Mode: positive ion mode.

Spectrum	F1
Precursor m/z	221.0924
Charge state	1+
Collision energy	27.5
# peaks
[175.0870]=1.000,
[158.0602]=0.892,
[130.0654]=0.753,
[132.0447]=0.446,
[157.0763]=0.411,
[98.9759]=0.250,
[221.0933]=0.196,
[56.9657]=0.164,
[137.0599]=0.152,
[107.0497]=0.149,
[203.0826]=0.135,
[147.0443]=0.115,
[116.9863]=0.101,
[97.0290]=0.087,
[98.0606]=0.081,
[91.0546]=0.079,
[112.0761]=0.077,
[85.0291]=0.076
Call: C11H13N2O3+; most likely C11H12N2O3 as [M+H]+. No structure assigned.
Annotated peaks: 221.0933 C11H13N2O3+ (precursor) | 203.0826 C11H11N2O2+ | 175.0870 C10H11N2O+ | 158.0602 C10H8NO+ | 157.0763 C10H9N2+ | 147.0443 C9H7O2+ | 137.0599 C8H9O2+ | 132.0447 C8H6NO+ | 130.0654 C9H8N+ | 112.0761 C6H10NO+ | 107.0497 C7H7O+ | 98.0606 C5H8NO+ | 97.0290 C5H5O2+ | 91.0546 C7H7+ | 85.0291 C4H5O2+
Candidates for C11H12N2O3 [M+H]+, with the chance of each: Oxindolylalanine, NC(CC1C(=O)Nc2ccccc21)C(=O)O, p=35% | 2-amino-3-(3-hydroxyindol-3-yl)propanoic acid, NC(CC1(O)C=Nc2ccccc21)C(=O)O, p=6% | O=CC1CC2(O)c3ccccc3NC2(O)N1, p=6% | O=C(O)C1CC2c3ccccc3NOC2N1, p=3% | other, p=50%

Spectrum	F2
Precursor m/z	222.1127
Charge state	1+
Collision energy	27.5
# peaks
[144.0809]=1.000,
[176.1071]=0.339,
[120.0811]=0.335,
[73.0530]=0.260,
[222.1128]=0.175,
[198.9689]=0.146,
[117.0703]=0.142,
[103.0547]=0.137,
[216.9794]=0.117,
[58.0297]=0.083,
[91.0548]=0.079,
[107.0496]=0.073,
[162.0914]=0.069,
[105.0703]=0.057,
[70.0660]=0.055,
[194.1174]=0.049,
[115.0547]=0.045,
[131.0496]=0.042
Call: The ion is C12H16NO3+. Likely class: Carboxylic acids and derivatives.
Annotated peaks: 222.1128 C12H16NO3+ (precursor) | 194.1174 C11H16NO2+ | 176.1071 C11H14NO+ | 162.0914 C10H12NO+ | 144.0809 C10H10N+ | 131.0496 C9H7O+ | 120.0811 C8H10N+ | 117.0703 C9H9+ | 115.0547 C9H7+ | 107.0496 C7H7O+ | 105.0703 C8H9+ | 103.0547 C8H7+ | 91.0548 C7H7+ | 70.0660 C4H8N+ | 58.0297 C2H4NO+
Candidates for C12H17NO4 [M+H-H2O]+, with the chance of each: CC(NC(Cc1ccccc1)C(=O)O)C(O)O, p=18% | other, p=82%

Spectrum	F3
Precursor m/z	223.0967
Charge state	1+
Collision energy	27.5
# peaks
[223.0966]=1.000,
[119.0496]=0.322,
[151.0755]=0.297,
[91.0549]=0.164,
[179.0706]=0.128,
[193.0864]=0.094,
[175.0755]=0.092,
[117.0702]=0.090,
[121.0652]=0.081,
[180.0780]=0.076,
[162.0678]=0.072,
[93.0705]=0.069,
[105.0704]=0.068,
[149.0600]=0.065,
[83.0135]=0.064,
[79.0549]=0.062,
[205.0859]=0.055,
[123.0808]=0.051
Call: The ion is C12H15O4+.
Annotated peaks: 223.0966 C12H15O4+ (precursor) | 205.0859 C12H13O3+ | 193.0864 C11H13O3+ | 180.0780 C10H12O3+• | 179.0706 C10H11O3+ | 175.0755 C11H11O2+ | 162.0678 C10H10O2+• | 151.0755 C9H11O2+ | 149.0600 C9H9O2+ | 123.0808 C8H11O+ | 121.0652 C8H9O+ | 119.0496 C8H7O+ | 117.0702 C9H9+ | 105.0704 C8H9+ | 93.0705 C7H9+ | 91.0549 C7H7+ | 83.0135 C4H3O2+ | 79.0549 C6H7+

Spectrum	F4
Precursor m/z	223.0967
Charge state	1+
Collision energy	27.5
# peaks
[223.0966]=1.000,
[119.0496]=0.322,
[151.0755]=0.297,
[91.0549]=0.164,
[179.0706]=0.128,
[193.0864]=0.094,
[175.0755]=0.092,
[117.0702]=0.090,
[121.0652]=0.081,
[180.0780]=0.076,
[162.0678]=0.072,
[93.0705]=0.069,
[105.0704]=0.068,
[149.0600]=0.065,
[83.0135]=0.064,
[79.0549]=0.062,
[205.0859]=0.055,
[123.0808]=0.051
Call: The ion is C12H15O4+.
Annotated peaks: 223.0966 C12H15O4+ (precursor) | 205.0859 C12H13O3+ | 193.0864 C11H13O3+ | 180.0780 C10H12O3+• | 179.0706 C10H11O3+ | 175.0755 C11H11O2+ | 162.0678 C10H10O2+• | 151.0755 C9H11O2+ | 149.0600 C9H9O2+ | 123.0808 C8H11O+ | 121.0652 C8H9O+ | 119.0496 C8H7O+ | 117.0702 C9H9+ | 105.0704 C8H9+ | 93.0705 C7H9+ | 91.0549 C7H7+ | 83.0135 C4H3O2+ | 79.0549 C6H7+

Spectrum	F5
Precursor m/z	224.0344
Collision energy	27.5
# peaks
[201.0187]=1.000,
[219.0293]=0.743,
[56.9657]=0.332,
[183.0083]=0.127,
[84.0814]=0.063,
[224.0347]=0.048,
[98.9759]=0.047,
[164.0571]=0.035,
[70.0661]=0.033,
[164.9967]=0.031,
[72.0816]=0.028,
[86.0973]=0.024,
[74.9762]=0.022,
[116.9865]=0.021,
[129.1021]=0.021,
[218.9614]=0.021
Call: Unknown.

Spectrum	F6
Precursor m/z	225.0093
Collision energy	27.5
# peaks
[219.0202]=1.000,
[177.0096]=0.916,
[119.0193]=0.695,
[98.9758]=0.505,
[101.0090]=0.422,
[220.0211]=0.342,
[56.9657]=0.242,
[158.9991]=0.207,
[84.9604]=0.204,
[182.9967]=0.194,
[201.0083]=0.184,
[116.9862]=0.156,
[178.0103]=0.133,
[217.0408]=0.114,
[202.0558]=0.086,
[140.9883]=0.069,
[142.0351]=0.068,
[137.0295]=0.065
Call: No confident match or formula.

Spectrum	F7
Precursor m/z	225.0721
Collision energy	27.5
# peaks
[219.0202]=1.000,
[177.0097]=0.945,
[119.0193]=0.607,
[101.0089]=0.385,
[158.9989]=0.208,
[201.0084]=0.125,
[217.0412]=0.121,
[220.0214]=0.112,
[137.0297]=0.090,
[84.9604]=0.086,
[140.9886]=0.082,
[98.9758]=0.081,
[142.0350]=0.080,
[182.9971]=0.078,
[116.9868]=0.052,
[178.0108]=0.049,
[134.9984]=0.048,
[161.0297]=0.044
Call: No annotation.

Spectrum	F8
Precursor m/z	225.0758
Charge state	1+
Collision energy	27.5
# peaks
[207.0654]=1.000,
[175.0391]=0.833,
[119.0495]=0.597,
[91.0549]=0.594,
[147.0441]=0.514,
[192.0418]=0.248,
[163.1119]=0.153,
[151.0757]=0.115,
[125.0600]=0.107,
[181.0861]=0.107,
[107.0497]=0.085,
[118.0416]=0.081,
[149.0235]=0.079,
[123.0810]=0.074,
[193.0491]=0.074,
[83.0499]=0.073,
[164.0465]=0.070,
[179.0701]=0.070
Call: C11H12O5, [M+H]+: Sinapic acid or an isomer (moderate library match). COc1cc(C=CC(=O)O)cc(OC)c1O. Belongs to Phenylpropanoids and polyketides > Cinnamic acids and derivatives.
Annotated peaks: 207.0654 C11H11O4+ | 192.0418 C10H8O4+• | 181.0861 C10H13O3+ | 179.0701 C10H11O3+ | 175.0391 C10H7O3+ | 149.0235 C8H5O3+ | 147.0441 C9H7O2+ | 119.0495 C8H7O+ | 91.0549 C7H7+

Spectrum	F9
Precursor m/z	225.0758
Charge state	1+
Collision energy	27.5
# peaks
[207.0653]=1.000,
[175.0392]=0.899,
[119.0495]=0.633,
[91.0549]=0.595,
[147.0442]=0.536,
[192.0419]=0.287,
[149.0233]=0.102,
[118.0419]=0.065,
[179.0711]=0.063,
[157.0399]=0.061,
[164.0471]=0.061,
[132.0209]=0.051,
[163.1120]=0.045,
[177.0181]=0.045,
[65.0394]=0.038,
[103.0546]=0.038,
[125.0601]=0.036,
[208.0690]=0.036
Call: [M+H]+, C11H12O5, COc1cc(C=CC(=O)O)cc(OC)c1O, Sinapic acid [level 2]. Compound class: Phenylpropanoids and polyketides > Cinnamic acids and derivatives.
Annotated peaks: 207.0653 C11H11O4+ | 192.0419 C10H8O4+• | 179.0711 C10H11O3+ | 177.0181 C9H5O4+ | 175.0392 C10H7O3+ | 149.0233 C8H5O3+ | 147.0442 C9H7O2+ coumaroyl acylium | 119.0495 C8H7O+ | 103.0546 C8H7+ | 91.0549 C7H7+ benzyl/tropylium | 65.0394 C5H5+

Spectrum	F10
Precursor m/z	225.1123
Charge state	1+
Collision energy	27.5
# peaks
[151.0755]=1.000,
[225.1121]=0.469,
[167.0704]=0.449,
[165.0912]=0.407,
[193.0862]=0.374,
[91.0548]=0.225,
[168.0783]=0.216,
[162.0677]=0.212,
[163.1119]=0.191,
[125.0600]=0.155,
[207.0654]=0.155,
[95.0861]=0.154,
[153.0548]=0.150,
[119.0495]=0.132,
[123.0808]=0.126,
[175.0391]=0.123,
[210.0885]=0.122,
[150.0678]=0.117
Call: The ion is C12H17O4+.
Annotated peaks: 225.1121 C12H17O4+ (precursor) | 210.0885 C11H14O4+• | 193.0862 C11H13O3+ | 168.0783 C9H12O3+• | 167.0704 C9H11O3+ | 165.0912 C10H13O2+ | 163.1119 C11H15O+ | 162.0677 C10H10O2+• | 153.0548 C8H9O3+ | 151.0755 C9H11O2+ | 150.0678 C9H10O2+• | 125.0600 C7H9O2+ | 123.0808 C8H11O+ | 119.0495 C8H7O+ | 95.0861 C7H11+ | 91.0548 C7H7+

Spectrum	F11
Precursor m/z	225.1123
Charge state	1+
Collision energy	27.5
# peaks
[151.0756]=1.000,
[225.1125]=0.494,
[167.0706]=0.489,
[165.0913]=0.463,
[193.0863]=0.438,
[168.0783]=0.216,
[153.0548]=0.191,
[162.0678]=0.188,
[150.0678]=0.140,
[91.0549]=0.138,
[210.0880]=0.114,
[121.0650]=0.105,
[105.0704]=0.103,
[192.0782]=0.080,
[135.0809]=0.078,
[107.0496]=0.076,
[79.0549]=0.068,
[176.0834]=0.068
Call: The ion is C12H17O4+.
Annotated peaks: 225.1125 C12H17O4+ (precursor) | 193.0863 C11H13O3+ | 168.0783 C9H12O3+• | 167.0706 C9H11O3+ | 165.0913 C10H13O2+ | 162.0678 C10H10O2+• | 153.0548 C8H9O3+ | 151.0756 C9H11O2+ | 150.0678 C9H10O2+• | 135.0809 C9H11O+ | 121.0650 C8H9O+ | 107.0496 C7H7O+ | 105.0704 C8H9+ | 91.0549 C7H7+ | 79.0549 C6H7+

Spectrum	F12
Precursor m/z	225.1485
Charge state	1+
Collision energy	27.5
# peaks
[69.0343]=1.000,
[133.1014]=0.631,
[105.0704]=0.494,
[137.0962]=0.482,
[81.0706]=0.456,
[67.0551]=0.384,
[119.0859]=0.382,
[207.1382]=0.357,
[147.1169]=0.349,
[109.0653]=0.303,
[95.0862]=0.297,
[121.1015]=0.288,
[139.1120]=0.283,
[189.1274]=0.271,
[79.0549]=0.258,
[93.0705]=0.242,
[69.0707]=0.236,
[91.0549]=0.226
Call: C13H21O3+; most likely C13H20O3 as [M+H]+. No structure assigned.
Annotated peaks: 207.1382 C13H19O2+ | 189.1274 C13H17O+ | 147.1169 C11H15+ | 139.1120 C9H15O+ | 137.0962 C9H13O+ | 133.1014 C10H13+ | 121.1015 C9H13+ | 119.0859 C9H11+ | 109.0653 C7H9O+ | 105.0704 C8H9+ | 95.0862 C7H11+ | 93.0705 C7H9+ | 91.0549 C7H7+ | 81.0706 C6H9+ | 79.0549 C6H7+ | 69.0707 C5H9+ | 69.0343 C4H5O+ | 67.0551 C5H7+

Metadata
Species named by the depositors: Arundina graminifolia
MS platform: Q Exactive
Study: Reference metabolome of Arundina graminifolia, several tissues, redundant spectra removed
